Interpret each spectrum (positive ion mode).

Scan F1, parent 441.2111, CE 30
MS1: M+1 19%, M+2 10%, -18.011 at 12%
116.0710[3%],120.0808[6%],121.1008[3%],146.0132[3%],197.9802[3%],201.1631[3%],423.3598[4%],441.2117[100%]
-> C18H34KN4O6+; most likely C18H34N4O6 as [M+K]+. No structure assigned. Another ion of the same compound would help confirm this. Confidence 0.92. tR 5.4 min.
Fragment ions: 116.0710 C5H10NO2+; 120.0808 C8H10N+; 121.1008 C9H13+; 146.0132 C7H7KO+•; 197.9802 C5H5KNO5+; 201.1631 C15H21+; 441.2117 C18H34KN4O6+ (precursor)

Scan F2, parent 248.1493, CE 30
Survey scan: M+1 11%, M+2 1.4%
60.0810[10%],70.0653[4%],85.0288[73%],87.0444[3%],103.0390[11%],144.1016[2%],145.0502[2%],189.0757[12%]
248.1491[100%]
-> CAR 4:0;O, C11H21NO5, [M+H]+ (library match). Only the carbons, unsaturation and extra oxygens of the chain are known. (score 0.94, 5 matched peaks). tR 5.4 min.
Fragment ions: 60.0810 C3H10N+; 85.0288 C4H5O2+; 103.0390 C4H7O3+; 144.1016 C7H14NO2+; 189.0757 C8H13O5+ (loss of C3H9N); 248.1491 C11H22NO5+ (precursor)

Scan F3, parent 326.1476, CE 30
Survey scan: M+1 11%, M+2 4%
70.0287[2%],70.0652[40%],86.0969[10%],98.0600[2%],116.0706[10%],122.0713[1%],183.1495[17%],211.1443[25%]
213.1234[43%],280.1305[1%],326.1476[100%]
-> C13H25KN3O4+; most likely C13H25N3O4 as [M+K]+. No structure assigned. Another ion of the same compound would help confirm this. Confidence 0.92. tR 5.4 min.
Fragment ions: 70.0287 C3H4NO+; 70.0652 C4H8N+; 86.0969 C5H12N+; 98.0600 C5H8NO+; 116.0706 C5H10NO2+; 183.1495 C10H19N2O+; 211.1443 C11H19N2O2+; 213.1234 C10H17N2O3+; 326.1476 C13H25KN3O4+ (precursor)

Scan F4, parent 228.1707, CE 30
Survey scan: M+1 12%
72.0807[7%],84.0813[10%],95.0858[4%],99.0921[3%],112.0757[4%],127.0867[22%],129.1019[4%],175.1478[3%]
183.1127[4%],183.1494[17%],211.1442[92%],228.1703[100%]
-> C11H22N3O2+; most likely C11H21N3O2 as [M+H]+. No structure assigned. Confidence 0.89. tR 5.4 min.
Structure candidates for C11H21N3O2 [M+H]+, most likely first: 3-(4-aminobutyl)-6-propan-2-ylpiperazine-2,5-dione, CC(C)C1NC(=O)C(CCCCN)NC1=O (in silico): 18%; none of these: 82%
Fragment ions: 72.0807 C4H10N+; 84.0813 C5H10N+; 95.0858 C7H11+; 112.0757 C6H10NO+; 127.0867 C6H11N2O+; 183.1127 C9H15N2O2+ (loss of C2H7N); 183.1494 C10H19N2O+ (loss of CH3NO); 211.1442 C11H19N2O2+ (loss of NH3); 228.1703 C11H22N3O2+ (precursor)

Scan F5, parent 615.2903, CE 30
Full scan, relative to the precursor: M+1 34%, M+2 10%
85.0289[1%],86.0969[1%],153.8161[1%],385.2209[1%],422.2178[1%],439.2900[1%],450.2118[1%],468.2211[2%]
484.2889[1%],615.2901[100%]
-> C28H44KN6O7+; most likely C28H44N6O7 as [M+K]+. No structure assigned. Likely class: Carboxylic acids and derivatives. Another ion of the same compound would help confirm this. Confidence 0.92. tR 5.4 min.
Fragment ions: 85.0289 C4H5O2+; 86.0969 C5H12N+; 385.2209 C16H34KN4O4+; 450.2118 C19H33KN5O5+; 468.2211 C19H35KN5O6+; 484.2889 C23H40N4O7+•; 615.2901 C28H44KN6O7+ (precursor)

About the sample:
Instrument: Thermo Q Exactive HF hybrid Orbitrap
Sample: run type: pooled QC; material: Feces; chromatography: HILIC; XBridge BEH Amide (100 x 2.1mm,2.5um)
Data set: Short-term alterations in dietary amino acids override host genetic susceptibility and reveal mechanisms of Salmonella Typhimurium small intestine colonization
